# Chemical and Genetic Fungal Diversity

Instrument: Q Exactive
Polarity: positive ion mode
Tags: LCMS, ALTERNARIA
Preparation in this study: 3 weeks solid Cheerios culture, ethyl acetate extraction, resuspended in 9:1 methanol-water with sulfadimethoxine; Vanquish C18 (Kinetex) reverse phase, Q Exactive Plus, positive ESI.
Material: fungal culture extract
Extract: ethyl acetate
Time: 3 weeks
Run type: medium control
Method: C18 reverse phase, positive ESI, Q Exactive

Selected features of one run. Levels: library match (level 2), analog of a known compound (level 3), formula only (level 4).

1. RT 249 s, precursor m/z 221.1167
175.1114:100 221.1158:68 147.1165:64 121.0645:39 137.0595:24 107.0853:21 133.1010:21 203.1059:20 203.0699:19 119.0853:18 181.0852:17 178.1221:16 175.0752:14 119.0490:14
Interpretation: C13H17O3+; most likely C13H16O3 as [M+H]+. No structure assigned. (p = 0.81).
Annotated peaks: 221.1158: C13H17O3+ (precursor); 203.1059: C13H15O2+ loss of H2O; 181.0852: C10H13O3+ loss of C3H4; 175.1114: C12H15O+ loss of CH2O2; 175.0752: C11H11O2+ loss of C2H6O; 147.1165: C11H15+ loss of C2H2O3; 137.0595: C8H9O2+ loss of C5H8O; 133.1010: C10H13+ loss of C3H4O3; 121.0645: C8H9O+ loss of C5H8O2; 119.0853: C9H11+ loss of C4H6O3; 119.0490: C8H7O+ loss of C5H10O2; 107.0853: C8H11+ loss of C5H6O3

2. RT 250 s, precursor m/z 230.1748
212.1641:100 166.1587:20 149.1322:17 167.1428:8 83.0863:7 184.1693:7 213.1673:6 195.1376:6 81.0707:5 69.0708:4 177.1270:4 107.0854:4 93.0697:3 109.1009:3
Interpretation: C12H24NO3+; most likely C12H23NO3 as [M+H]+. No structure assigned. Likely class: Fatty Acyls. (p = 0.98).
Ranked candidates for C12H23NO3 [M+H]+: 12-amino-12-oxododecanoic acid, NC(=O)CCCCCCCCCCC(=O)O (in silico), p=21%; none of these, p=79%
Annotated peaks: 212.1641: C12H22NO2+ loss of H2O; 195.1376: C12H19O2+ loss of H2O + NH3; 184.1693: C11H22NO+ loss of CH2O2; 167.1428: C11H19O+ loss of CH5NO2; 166.1587: C11H20N+ loss of CH2O2 + H2O; 149.1322: C11H17+ loss of CH7NO3; 83.0863: C6H11+ loss of C6H13NO3; 81.0707: C6H9+ loss of C6H15NO3

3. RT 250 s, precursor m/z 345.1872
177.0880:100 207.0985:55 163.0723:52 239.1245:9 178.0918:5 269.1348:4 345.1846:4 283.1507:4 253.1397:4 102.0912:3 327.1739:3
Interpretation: The ion is C13H25N6O5+. This ion alone may not settle the call. (p = 0.90).
Annotated peaks: 345.1846: C13H25N6O5+ (precursor); 269.1348: C10H17N6O3+ loss of C3H8O2; 239.1245: C9H15N6O2+ loss of C4H10O3; 177.0880: C7H9N6+ loss of C6H16O5; 163.0723: C6H7N6+ loss of C7H18O5

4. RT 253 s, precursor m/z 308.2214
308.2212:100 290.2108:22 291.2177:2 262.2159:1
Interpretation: C18H30NO3+; most likely C18H29NO3 as [M+H]+. No structure assigned. (p = 0.98).
Ranked candidates for C18H29NO3 [M+H]+: 1-hydroxy-12-(5-hydroxy-6-methylpyridin-2-yl)dodecan-6-one, Cc1nc(CCCCCCC(=O)CCCCCO)ccc1O, p=6%; 12-(4-hydroxyanilino)dodecanoic acid, O=C(O)CCCCCCCCCCCNc1ccc(O)cc1, p=4%; O=C(O)CC1(CN2CC3(CCCCC3)CC2=O)CCCCC1, p=3%; none of these, p=87%
Annotated peaks: 308.2212: C18H30NO3+ (precursor); 290.2108: C18H28NO2+ loss of H2O; 262.2159: C17H28NO+ loss of CH2O2

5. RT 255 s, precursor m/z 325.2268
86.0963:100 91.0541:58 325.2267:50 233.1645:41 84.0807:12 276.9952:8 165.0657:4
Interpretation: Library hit: Denatonium; C21H29N2O; [M]+; CC[N+](CC)(CC(=O)Nc1c(C)cccc1C)Cc1ccccc1. (Organic acids and derivatives > Carboxylic acids and derivatives).
Annotated peaks: 325.2267: C21H29N2O+ (precursor); 233.1645: C14H21N2O+ loss of C7H8; 91.0541: C7H7+ benzyl/tropylium; 86.0963: C5H12N+; 84.0807: C5H10N+

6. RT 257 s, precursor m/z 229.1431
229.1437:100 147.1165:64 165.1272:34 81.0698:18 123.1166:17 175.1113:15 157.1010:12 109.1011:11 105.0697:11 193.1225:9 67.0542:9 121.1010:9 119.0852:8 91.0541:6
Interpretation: C12H20O4, [M+H]+: FA 12:2;O2 or an isomer (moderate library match).
Annotated peaks: 229.1437: C12H21O4+ (precursor); 193.1225: C12H17O2+ loss of 2 H2O; 175.1113: C12H15O+ loss of 3 H2O; 165.1272: C11H17O+ loss of CH2O2 + H2O; 157.1010: C12H13+ loss of H8O4; 147.1165: C11H15+ loss of CH6O4; 123.1166: C9H15+ loss of C3H6O4; 121.1010: C9H13+ loss of C3H8O4; 119.0852: C9H11+ loss of C3H10O4; 109.1011: C8H13+ loss of C4H8O4; 105.0697: C8H9+ loss of C4H12O4; 91.0541: C7H7+ loss of C5H14O4; 81.0698: C6H9+ loss of C6H12O4; 67.0542: C5H7+ loss of C7H14O4

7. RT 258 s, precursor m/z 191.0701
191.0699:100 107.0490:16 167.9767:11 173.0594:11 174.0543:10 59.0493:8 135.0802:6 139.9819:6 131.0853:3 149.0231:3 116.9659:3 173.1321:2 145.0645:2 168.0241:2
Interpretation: The ion is C11H11O3+. Possibly formed in the source. (p = 0.93).
Annotated peaks: 191.0699: C11H11O3+ (precursor); 173.0594: C11H9O2+ loss of H2O; 149.0231: C8H5O3+ loss of C3H6; 145.0645: C10H9O+ loss of CH2O2; 135.0802: C9H11O+ loss of C2O2; 107.0490: C7H7O+ loss of C4H4O2; 59.0493: C3H7O+ loss of C8H4O2

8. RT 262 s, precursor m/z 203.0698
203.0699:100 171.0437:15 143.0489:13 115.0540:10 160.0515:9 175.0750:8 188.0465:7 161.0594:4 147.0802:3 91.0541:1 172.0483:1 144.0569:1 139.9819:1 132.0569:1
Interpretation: The ion is C12H11O3+. (p = 1.00).
Annotated peaks: 203.0699: C12H11O3+ (precursor); 188.0465: C11H8O3+•; 175.0750: C11H11O2+ loss of CO; 171.0437: C11H7O2+ loss of CH4O; 161.0594: C10H9O2+ loss of C2H2O; 160.0515: C10H8O2+•; 147.0802: C10H11O+ loss of C2O2; 143.0489: C10H7O+ loss of C2H4O2; 115.0540: C9H7+ loss of C3H4O3; 91.0541: C7H7+ loss of C5H4O3

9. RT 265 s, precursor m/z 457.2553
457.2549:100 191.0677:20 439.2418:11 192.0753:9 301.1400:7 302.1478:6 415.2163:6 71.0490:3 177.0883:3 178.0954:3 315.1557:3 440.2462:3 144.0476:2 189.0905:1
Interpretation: C25H38NaO6+; most likely C25H38O6 as [M+Na]+. No structure assigned. (p = 0.93).
Annotated peaks: 457.2549: C25H38NaO6+ (precursor); 315.1557: C17H24NaO4+ loss of C8H14O2; 302.1478: C16H23NaO4+•; 301.1400: C16H22NaO4+ loss of C9H16O2; 191.0677: C9H12NaO3+; 189.0905: C12H13O2+; 177.0883: C9H14NaO2+; 71.0490: C4H7O+

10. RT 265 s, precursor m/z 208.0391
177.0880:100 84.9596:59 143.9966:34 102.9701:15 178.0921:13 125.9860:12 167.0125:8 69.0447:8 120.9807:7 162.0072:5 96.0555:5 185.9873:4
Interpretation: Unknown.

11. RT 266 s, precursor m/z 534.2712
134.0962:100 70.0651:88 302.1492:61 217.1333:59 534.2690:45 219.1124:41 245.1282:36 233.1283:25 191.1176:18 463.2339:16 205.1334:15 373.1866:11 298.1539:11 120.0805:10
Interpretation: C29H36N5O5+; most likely C29H35N5O5 as [M+H]+. No structure assigned. Likely class: Carboxylic acids and derivatives. (p = 1.00).
Ranked candidates for C29H35N5O5 [M+H]+: CC1NC(=O)C(Cc2ccccc2)N(C)C(=O)CNC(=O)C(Cc2ccccc2)NC(=O)C2CCCN2C1=O (in silico), p=20%; none of these, p=80%
Annotated peaks: 534.2690: C29H36N5O5+ (precursor); 463.2339: C26H31N4O4+ loss of C3H5NO; 373.1866: C19H25N4O4+ loss of C10H11NO; 302.1492: C16H20N3O3+; 298.1539: C17H20N3O2+; 245.1282: C14H17N2O2+; 233.1283: C13H17N2O2+; 219.1124: C12H15N2O2+; 217.1333: C13H17N2O+; 205.1334: C12H17N2O+; 191.1176: C11H15N2O+; 134.0962: C9H12N+; 120.0805: C8H10N+; 70.0651: C4H8N+

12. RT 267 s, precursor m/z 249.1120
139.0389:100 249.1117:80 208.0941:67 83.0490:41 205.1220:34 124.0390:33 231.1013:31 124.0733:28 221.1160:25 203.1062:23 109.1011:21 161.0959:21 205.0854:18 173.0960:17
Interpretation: The ion is C14H17O4+. (p = 1.00).
Annotated peaks: 249.1117: C14H17O4+ (precursor); 231.1013: C14H15O3+ loss of H2O; 221.1160: C13H17O3+ loss of CO; 205.1220: C13H17O2+ loss of CO2; 205.0854: C12H13O3+ loss of C2H4O; 203.1062: C13H15O2+ loss of CH2O2; 173.0960: C12H13O+ loss of C2H4O3; 161.0959: C11H13O+ loss of C3H4O3; 139.0389: C7H7O3+ loss of C7H10O; 109.1011: C8H13+ loss of C6H4O4; 83.0490: C5H7O+ loss of C9H10O3

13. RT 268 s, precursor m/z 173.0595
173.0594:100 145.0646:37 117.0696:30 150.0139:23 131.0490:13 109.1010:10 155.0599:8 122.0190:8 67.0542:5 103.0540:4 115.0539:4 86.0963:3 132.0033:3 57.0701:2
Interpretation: The ion is C11H9O2+. (p = 1.00).
Annotated peaks: 173.0594: C11H9O2+ (precursor); 145.0646: C10H9O+ loss of CO; 131.0490: C9H7O+ loss of C2H2O; 117.0696: C9H9+ loss of C2O2; 115.0539: C9H7+ loss of C2H2O2; 103.0540: C8H7+ loss of C3H2O2

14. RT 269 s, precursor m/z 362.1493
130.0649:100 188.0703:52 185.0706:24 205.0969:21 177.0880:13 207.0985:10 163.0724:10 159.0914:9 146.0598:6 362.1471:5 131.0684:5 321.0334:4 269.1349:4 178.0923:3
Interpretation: Tentative: Indole-3-acetyl-L-tryptophan (C21H19N3O3, [M+H]+), O=C(Cc1c[nH]c2ccccc12)NC(Cc1c[nH]c2ccccc12)C(=O)O, or a close isomer. Class: Carboxylic acids and derivatives.
Annotated peaks: 362.1471: C21H20N3O3+ (precursor); 205.0969: C11H13N2O2+ loss of C10H7NO; 188.0703: C11H10NO2+ loss of C10H10N2O; 185.0706: C11H9N2O+ loss of C10H11NO2; 159.0914: C10H11N2+; 146.0598: C9H8NO+; 130.0649: C9H8N+

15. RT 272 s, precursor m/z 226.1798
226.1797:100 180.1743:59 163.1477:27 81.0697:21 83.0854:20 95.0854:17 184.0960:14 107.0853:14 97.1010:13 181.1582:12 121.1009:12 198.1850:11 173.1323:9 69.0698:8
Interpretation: The ion is C13H24NO2+. (p = 1.00).
Annotated peaks: 226.1797: C13H24NO2+ (precursor); 198.1850: C12H24NO+ loss of CO; 181.1582: C12H21O+ loss of CH3NO; 180.1743: C12H22N+ loss of CH2O2; 173.1323: C13H17+ loss of 2 H2O + NH3; 163.1477: C12H19+ loss of CH5NO2; 121.1009: C9H13+ loss of C4H11NO2; 107.0853: C8H11+ loss of C5H13NO2; 97.1010: C7H13+ loss of C6H11NO2; 95.0854: C7H11+ loss of C6H13NO2; 83.0854: C6H11+ loss of C7H13NO2; 81.0697: C6H9+ loss of C7H15NO2; 69.0698: C5H9+ loss of C8H15NO2

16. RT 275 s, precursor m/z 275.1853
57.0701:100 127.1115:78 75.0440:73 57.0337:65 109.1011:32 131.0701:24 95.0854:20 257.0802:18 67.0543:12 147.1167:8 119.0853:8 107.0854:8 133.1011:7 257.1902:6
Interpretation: The ion is C14H27O5+. Likely class: Glycerolipids. (p = 1.00).
Ranked candidates for C14H28O6 [M+H-H2O]+: [3-(2,3-dihydroxypropoxy)-2-hydroxypropyl] octanoate, CCCCCCCC(=O)OCC(O)COCC(O)CO, p=30%; [1-(2,3-dihydroxypropoxy)-3-hydroxypropan-2-yl] octanoate, CCCCCCCC(=O)OC(CO)COCC(O)CO, p=5%; none of these, p=65%
Annotated peaks: 147.1167: C11H15+ loss of C3H12O5; 133.1011: C10H13+ loss of C4H14O5; 131.0701: C6H11O3+ loss of C8H16O2; 127.1115: C8H15O+ loss of C6H12O4; 119.0853: C9H11+ loss of C5H16O5; 109.1011: C8H13+ loss of C6H14O5; 107.0854: C8H11+ loss of C6H16O5; 95.0854: C7H11+ loss of C7H16O5; 75.0440: C3H7O2+; 67.0543: C5H7+; 57.0701: C4H9+; 57.0337: C3H5O+

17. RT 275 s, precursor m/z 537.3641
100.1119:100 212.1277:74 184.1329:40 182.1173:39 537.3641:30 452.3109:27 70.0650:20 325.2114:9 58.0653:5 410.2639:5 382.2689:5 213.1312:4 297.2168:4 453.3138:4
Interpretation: C28H49N4O6+; most likely C28H48N4O6 as [M+H]+. No structure assigned. Likely class: Peptidomimetics. (p = 0.93).
Annotated peaks: 537.3641: C28H49N4O6+ (precursor); 452.3109: C24H42N3O5+ loss of C4H7NO; 410.2639: C21H36N3O5+ loss of C7H13NO; 382.2689: C20H36N3O4+ loss of C8H13NO2; 325.2114: C17H29N2O4+; 297.2168: C16H29N2O3+; 212.1277: C11H18NO3+; 184.1329: C10H18NO2+; 182.1173: C10H16NO2+; 100.1119: C6H14N+; 70.0650: C4H8N+; 58.0653: C3H8N+

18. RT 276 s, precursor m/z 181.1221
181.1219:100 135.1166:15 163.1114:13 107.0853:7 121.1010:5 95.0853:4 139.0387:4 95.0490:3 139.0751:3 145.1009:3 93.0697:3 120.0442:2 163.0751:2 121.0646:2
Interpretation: Formula C11H16O2, ion [M+H]+. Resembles Dihydroactinidiolide (C1(=O)C=C2C(C)(C)CCCC2(C)O1) but not peak for peak; possibly an isomer. Compound class: Organoheterocyclic compounds > Benzofurans.
Annotated peaks: 181.1219: C11H17O2+ (precursor); 163.1114: C11H15O+ loss of H2O; 145.1009: C11H13+ loss of 2 H2O; 139.0751: C8H11O2+ loss of C3H6; 135.1166: C10H15+ loss of CH2O2; 121.1010: C9H13+ loss of C2H4O2; 121.0646: C8H9O+ loss of C3H8O; 107.0853: C8H11+ loss of C3H6O2; 95.0853: C7H11+ loss of C4H6O2; 93.0697: C7H9+ loss of C4H8O2

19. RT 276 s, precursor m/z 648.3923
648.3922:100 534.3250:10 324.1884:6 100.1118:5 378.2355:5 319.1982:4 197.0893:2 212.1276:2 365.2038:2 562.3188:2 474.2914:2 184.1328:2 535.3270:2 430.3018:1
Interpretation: C31H55N5NaO8+; most likely C31H55N5O8 as [M+Na]+. No structure assigned. Likely class: Peptidomimetics. (p = 0.98).
Annotated peaks: 648.3922: C31H55N5NaO8+ (precursor); 562.3188: C26H45N5NaO7+ loss of C5H10O; 534.3250: C25H45N5NaO6+ loss of C6H10O2; 378.2355: C18H33N3NaO4+; 365.2038: C17H30N2NaO5+; 324.1884: C14H27N3NaO4+; 319.1982: C16H28N2NaO3+; 212.1276: C11H18NO3+; 197.0893: C7H14N2NaO3+; 184.1328: C10H18NO2+; 100.1118: C6H14N+

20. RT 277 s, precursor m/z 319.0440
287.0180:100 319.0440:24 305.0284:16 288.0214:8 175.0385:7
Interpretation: The ion is C15H11O8+. (p = 1.00).
Annotated peaks: 319.0440: C15H11O8+ (precursor); 305.0284: C14H9O8+ loss of CH2; 175.0385: C10H7O3+ loss of C5H4O5

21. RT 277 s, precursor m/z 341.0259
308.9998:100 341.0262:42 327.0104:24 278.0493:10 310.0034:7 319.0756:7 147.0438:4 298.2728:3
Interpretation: C15H10NaO8+; most likely C15H10O8 as [M+Na]+. No structure assigned. (p = 0.97).
Ranked candidates for C15H10O8 [M+Na]+: Lateropyrone, COC(=O)c1oc(=O)c2c(O)c3c(=O)cc(C)oc3cc2c1O, p=24%; 4-O-Carbomethoxylamellicolic anhydride, COC(=O)c1c(O)c2c3c(c(O)cc(O)c3c1C)C(=O)OC2=O, p=15%; none of these, p=61%
Annotated peaks: 341.0262: C15H10NaO8+ (precursor); 327.0104: C14H8NaO8+ loss of CH2

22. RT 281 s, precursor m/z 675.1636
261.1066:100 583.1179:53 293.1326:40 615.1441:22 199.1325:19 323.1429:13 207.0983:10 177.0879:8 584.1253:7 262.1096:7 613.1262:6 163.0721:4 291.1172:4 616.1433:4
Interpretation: Unknown.

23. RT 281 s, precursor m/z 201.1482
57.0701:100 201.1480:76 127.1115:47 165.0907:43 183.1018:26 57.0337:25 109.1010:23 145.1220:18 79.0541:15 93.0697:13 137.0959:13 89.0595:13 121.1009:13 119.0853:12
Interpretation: The ion is C11H21O3+. (p = 1.00).
Annotated peaks: 201.1480: C11H21O3+ (precursor); 145.1220: C8H17O2+ loss of C3H4O; 137.0959: C9H13O+ loss of C2H8O2; 127.1115: C8H15O+ loss of C3H6O2; 121.1009: C9H13+ loss of C2H8O3; 119.0853: C9H11+ loss of C2H10O3; 109.1010: C8H13+ loss of C3H8O3; 93.0697: C7H9+ loss of C4H12O3; 79.0541: C6H7+ loss of C5H14O3; 57.0701: C4H9+ loss of C7H12O3; 57.0337: C3H5O+ loss of C8H16O2

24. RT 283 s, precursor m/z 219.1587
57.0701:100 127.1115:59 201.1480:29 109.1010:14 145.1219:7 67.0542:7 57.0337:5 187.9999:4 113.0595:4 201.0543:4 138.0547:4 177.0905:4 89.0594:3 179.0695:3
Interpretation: C11H22O4, seen as [M+H]+: MG 8:0. The spectrum gives chain length, not branching or attachment site.
Annotated peaks: 201.1480: C11H21O3+ loss of H2O; 145.1219: C8H17O2+ loss of C3H6O2; 127.1115: C8H15O+ loss of C3H8O3; 109.1010: C8H13+ loss of C3H10O4; 89.0594: C4H9O2+ loss of C7H14O2; 67.0542: C5H7+ loss of C6H16O4; 57.0701: C4H9+ loss of C7H14O4; 57.0337: C3H5O+ loss of C8H18O3

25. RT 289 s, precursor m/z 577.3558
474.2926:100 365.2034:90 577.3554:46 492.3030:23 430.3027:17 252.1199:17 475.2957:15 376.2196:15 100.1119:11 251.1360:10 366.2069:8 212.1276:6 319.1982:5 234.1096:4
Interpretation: C28H50N4NaO7+; most likely C28H50N4O7 as [M+Na]+. No structure assigned. (p = 0.94).
Annotated peaks: 577.3554: C28H50N4NaO7+ (precursor); 492.3030: C24H43N3NaO6+ loss of C4H7NO; 474.2926: C24H41N3NaO5+ loss of C4H9NO2; 430.3027: C23H41N3NaO3+ loss of C5H9NO4; 376.2196: C18H31N3NaO4+; 319.1982: C16H28N2NaO3+; 252.1199: C11H19NNaO4+; 251.1360: C11H20N2NaO3+; 212.1276: C11H18NO3+; 100.1119: C6H14N+

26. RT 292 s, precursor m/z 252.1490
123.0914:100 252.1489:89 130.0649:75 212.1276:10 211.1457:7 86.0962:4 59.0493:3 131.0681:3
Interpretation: C16H18N3+; most likely C16H17N3 as [M+H]+. No structure assigned. Likely class: Indoles and derivatives. (p = 0.96).
Annotated peaks: 252.1489: C16H18N3+ (precursor); 130.0649: C9H8N+ loss of C7H10N2; 123.0914: C7H11N2+ loss of C9H7N; 86.0962: C5H12N+ loss of C11H6N2

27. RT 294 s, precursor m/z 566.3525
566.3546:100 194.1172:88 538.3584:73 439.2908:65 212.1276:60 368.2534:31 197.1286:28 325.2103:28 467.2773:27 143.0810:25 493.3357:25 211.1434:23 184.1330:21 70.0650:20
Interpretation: C28H48N5O7+; most likely C28H47N5O7 as [M+H]+. No structure assigned. (p = 0.99).
Ranked candidates for C28H47N5O7 [M+H]+: CCC(C)C1NC(=O)C2CCCN2C(=O)C(CC(C)C)OC(=O)CCNC(=O)C(C)NC(=O)C(C(C)C)NC1=O, p=43%; CCC(C)C1NC(=O)C2CCCN2C(=O)C(C(C)CC)OC(=O)CCNC(=O)C(C)NC(=O)C(C(C)C)NC1=O, p=5%; none of these, p=52%
Annotated peaks: 566.3546: C28H48N5O7+ (precursor); 538.3584: C27H48N5O6+ loss of CO; 493.3357: C26H45N4O5+ loss of C2H3NO2; 467.2773: C27H37N3O4+•; 439.2908: C22H39N4O5+ loss of C6H9NO2; 368.2534: C19H34N3O4+ loss of C9H14N2O3; 325.2103: C15H27N5O3+•; 212.1276: C11H18NO3+; 211.1434: C11H19N2O2+; 197.1286: C10H17N2O2+; 194.1172: C11H16NO2+; 184.1330: C10H18NO2+; 143.0810: C6H11N2O2+; 70.0650: C4H8N+

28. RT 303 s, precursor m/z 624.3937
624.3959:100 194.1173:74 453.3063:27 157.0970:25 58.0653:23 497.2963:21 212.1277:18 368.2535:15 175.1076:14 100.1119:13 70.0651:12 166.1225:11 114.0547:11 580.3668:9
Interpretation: C31H54N5O8+; most likely C31H53N5O8 as [M+H]+. No structure assigned. (p = 0.97).
Annotated peaks: 624.3959: C31H54N5O8+ (precursor); 497.2963: C24H41N4O7+ loss of C7H13NO; 453.3063: C23H41N4O5+ loss of C8H13NO3; 368.2535: C19H34N3O4+; 212.1277: C11H18NO3+; 194.1173: C11H16NO2+; 175.1076: C7H15N2O3+; 166.1225: C10H16NO+; 157.0970: C7H13N2O2+; 114.0547: C5H8NO2+; 100.1119: C6H14N+; 70.0651: C4H8N+; 58.0653: C3H8N+

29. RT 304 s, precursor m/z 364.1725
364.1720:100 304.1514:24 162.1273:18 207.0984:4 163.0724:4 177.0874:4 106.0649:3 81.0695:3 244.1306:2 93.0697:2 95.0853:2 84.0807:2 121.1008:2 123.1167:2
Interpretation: C17H27NNaO6+; most likely C17H27NO6 as [M+Na]+. No structure assigned. (p = 0.93).
Annotated peaks: 364.1720: C17H27NNaO6+ (precursor); 304.1514: C15H23NNaO4+ loss of C2H4O2; 244.1306: C13H19NNaO2+ loss of C4H8O4; 207.0984: C10H16NaO3+ loss of C7H11NO3; 177.0874: C9H14NaO2+ loss of C8H13NO4; 163.0724: C8H12NaO2+; 162.1273: C11H16N+; 123.1167: C9H15+; 121.1008: C9H13+; 106.0649: C7H8N+; 95.0853: C7H11+; 93.0697: C7H9+; 84.0807: C5H10N+; 81.0695: C6H9+

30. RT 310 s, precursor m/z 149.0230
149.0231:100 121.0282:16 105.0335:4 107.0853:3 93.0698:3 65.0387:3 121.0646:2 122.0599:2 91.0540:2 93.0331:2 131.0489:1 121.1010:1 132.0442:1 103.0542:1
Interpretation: The ion is C8H5O3+. Possibly formed in the source. (p = 1.00).
Annotated peaks: 149.0231: C8H5O3+ (precursor); 121.0282: C7H5O2+ loss of CO; 105.0335: C7H5O+ loss of CO2; 93.0331: C6H5O+ loss of C2O2; 65.0387: C5H5+ loss of C3O3

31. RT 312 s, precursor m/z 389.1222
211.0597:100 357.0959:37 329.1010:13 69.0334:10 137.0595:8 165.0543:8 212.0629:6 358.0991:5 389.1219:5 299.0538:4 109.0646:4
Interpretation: [M+H]+ of 3-O-methylfunicone (C20H20O8); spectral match. CC=Cc1occ(C(=O)c2c(OC)cc(OC)cc2C(=O)OC)c(=O)c1OC. Class: Organic oxygen compounds / Organooxygen compounds.
Annotated peaks: 389.1219: C20H21O8+ (precursor); 357.0959: C19H17O7+ loss of CH4O; 329.1010: C18H17O6+ (*c1cc(OC)cc(OC)c1C(=O)c1coc(C=CC)c(OC)c1=O); 299.0538: C16H11O6+ loss of C4H10O2; 211.0597: C10H11O5+ loss of C10H10O3; 165.0543: C9H9O3+ (*c1coc(C=CC)c(OC)c1=O); 137.0595: C8H9O2+; 109.0646: C7H9O+; 69.0334: C4H5O+

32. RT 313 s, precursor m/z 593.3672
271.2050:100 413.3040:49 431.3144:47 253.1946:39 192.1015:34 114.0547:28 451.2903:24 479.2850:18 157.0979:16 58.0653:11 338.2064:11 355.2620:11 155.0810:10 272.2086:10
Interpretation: C33H53O9+; most likely C33H52O9 as [M+H]+. No structure assigned. Likely class: Steroids and steroid derivatives. (p = 0.92).
Annotated peaks: 451.2903: C22H43O9+ loss of C11H10; 431.3144: C27H43O4+ loss of C6H10O5; 413.3040: C27H41O3+ loss of C6H12O6; 355.2620: C24H35O2+; 271.2050: C19H27O+; 253.1946: C19H25+

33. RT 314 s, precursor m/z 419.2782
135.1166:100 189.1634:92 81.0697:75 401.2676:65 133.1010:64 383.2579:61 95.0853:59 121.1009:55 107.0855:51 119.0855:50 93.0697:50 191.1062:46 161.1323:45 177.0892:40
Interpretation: C25H39O5+; most likely C25H38O5 as [M+H]+. No structure assigned. (p = 0.85).
Annotated peaks: 401.2676: C25H37O4+ loss of H2O; 383.2579: C25H35O3+ loss of 2 H2O; 191.1062: C12H15O2+; 189.1634: C14H21+; 161.1323: C12H17+; 135.1166: C10H15+; 133.1010: C10H13+; 121.1009: C9H13+; 119.0855: C9H11+; 107.0855: C8H11+; 95.0853: C7H11+; 93.0697: C7H9+; 81.0697: C6H9+
